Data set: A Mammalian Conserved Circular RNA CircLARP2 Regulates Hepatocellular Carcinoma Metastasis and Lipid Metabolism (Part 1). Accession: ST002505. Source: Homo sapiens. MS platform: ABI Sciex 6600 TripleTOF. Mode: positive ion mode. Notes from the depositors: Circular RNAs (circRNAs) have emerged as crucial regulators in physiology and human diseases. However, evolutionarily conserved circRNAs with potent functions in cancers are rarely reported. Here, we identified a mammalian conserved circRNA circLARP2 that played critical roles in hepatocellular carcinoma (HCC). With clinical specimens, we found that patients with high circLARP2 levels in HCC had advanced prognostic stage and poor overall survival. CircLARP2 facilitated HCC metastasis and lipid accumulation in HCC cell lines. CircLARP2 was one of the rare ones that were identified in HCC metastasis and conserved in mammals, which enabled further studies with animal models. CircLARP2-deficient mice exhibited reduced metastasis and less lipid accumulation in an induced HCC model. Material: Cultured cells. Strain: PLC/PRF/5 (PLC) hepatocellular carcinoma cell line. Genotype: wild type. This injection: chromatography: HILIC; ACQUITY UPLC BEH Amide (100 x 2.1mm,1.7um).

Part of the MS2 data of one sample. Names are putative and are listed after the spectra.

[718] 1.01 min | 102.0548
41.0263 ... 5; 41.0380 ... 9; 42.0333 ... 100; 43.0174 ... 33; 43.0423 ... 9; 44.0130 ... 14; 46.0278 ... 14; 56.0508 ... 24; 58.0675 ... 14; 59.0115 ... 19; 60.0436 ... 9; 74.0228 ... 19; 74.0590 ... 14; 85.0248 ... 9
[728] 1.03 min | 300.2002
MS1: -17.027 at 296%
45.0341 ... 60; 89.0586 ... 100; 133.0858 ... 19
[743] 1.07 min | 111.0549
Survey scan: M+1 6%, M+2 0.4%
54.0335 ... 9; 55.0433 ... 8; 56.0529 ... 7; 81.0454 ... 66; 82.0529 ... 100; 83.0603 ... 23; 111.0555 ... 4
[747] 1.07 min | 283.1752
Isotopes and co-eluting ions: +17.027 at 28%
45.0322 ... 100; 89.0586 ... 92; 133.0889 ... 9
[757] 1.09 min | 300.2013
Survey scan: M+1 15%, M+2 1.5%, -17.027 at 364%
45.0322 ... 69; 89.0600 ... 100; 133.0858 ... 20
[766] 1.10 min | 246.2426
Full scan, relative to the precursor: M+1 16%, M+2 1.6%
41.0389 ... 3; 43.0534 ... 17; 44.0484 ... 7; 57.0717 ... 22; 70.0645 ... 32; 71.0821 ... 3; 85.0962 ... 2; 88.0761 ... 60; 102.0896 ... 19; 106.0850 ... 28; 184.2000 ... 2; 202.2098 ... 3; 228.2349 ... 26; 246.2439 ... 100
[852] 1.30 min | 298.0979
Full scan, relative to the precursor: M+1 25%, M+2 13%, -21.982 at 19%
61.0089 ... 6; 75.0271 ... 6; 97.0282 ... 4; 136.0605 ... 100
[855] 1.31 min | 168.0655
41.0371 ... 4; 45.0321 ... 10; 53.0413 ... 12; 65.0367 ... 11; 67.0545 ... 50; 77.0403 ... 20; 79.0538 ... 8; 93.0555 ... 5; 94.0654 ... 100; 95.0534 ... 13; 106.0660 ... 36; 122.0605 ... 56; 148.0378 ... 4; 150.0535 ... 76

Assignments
718 (102.0548): Likely formula C4H7NO2 ([M+H]+, ion C4H8NO2+).
Fragment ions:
- 41.0380: C3H5+ loss of CH3NO2
- 42.0333: C2H4N+ loss of C2H4O2
- 43.0174: C2H3O+ loss of C2H5NO
- 44.0130: CH2NO+ loss of C3H6O
- 46.0278: CH4NO+ loss of C3H4O
- 56.0508: C3H6N+ loss of CH2O2
- 59.0115: C2H3O2+ loss of C2H5N
- 60.0436: C2H6NO+ loss of C2H2O
- 74.0228: C2H4NO2+ loss of C2H4
- 74.0590: C3H8NO+ loss of CO
728 (300.2002): Hexaethylene glycol, OCCOCCOCCOCCOCCOCCO; C12H26O7, [M+NH4]+. No standard was run.
Possible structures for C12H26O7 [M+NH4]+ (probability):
- Hexaethylene glycol, OCCOCCOCCOCCOCCOCCO (91%)
- none of these (9%)
Fragment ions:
- 45.0341: C2H5O+
- 89.0586: C4H9O2+
- 133.0858: C6H13O3+
743 (111.0549): Likely formula C5H6N2O ([M+H]+, ion C5H7N2O+).
Possible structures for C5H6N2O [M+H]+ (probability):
- Imidazole-4-acetaldehyde, O=CCc1c[nH]cn1 (52%)
- none of these (48%)
Fragment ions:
- 54.0335: C3H4N+ loss of C2H3NO
- 81.0454: C4H5N2+ loss of CH2O
- 83.0603: C4H7N2+ loss of CO
- 111.0555: precursor
747 (283.1752): Hexaethylene glycol, OCCOCCOCCOCCOCCOCCO; C12H26O7, [M+H]+. No standard was run. Class: Organooxygen compounds.
Possible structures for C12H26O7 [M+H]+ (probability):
- Hexaethylene glycol, OCCOCCOCCOCCOCCOCCO (95%)
- none of these (5%)
Fragment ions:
- 45.0322: C2H5O+
- 89.0586: C4H9O2+
757 (300.2013): Hexaethylene glycol, OCCOCCOCCOCCOCCOCCO; C12H26O7, [M+NH4]+. No standard was run.
Possible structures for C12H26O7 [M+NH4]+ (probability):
- Hexaethylene glycol, OCCOCCOCCOCCOCCOCCO (91%)
- none of these (9%)
Fragment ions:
- 45.0322: C2H5O+
- 89.0600: C4H9O2+
- 133.0858: C6H13O3+
766 (246.2426): The ion is C14H32NO2+.
Fragment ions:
- 41.0389: C3H5+
- 43.0534: C3H7+
- 246.2439: precursor
852 (298.0979): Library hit: 5'-methylthioadenosine; C11H15N5O3S; [M+H]+; CSCC1OC(n2cnc3c(N)ncnc32)C(O)C1O.
Fragment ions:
- 75.0271: C3H7S+
- 97.0282: C5H5O2+
- 136.0605: C5H6N5+ protonated adenine
855 (168.0655): Likely formula C8H9NO3 ([M+H]+, ion C8H10NO3+).
Possible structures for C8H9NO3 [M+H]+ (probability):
- Pyridoxal, Cc1ncc(CO)c(C=O)c1O (28%)
- 3-hydroxy-5-(hydroxymethyl)-4-methylpyridine-2-carbaldehyde, Cc1c(CO)cnc(C=O)c1O (9%)
- 4,6-dimethyl-2-oxo-1H-pyridine-3-carboxylic acid, Cc1cc(C)c(C(=O)O)c(=O)[nH]1 (4%)
- none of these (59%)
Fragment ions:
- 45.0321: C2H5O+
- 67.0545: C5H7+
- 79.0538: C6H7+ loss of C2H3NO3
- 94.0654: C6H8N+ loss of C2H2O3
- 106.0660: C7H8N+ loss of CH2O3
- 122.0605: C7H8NO+ loss of CH2O2
- 150.0535: C8H8NO2+ loss of H2O
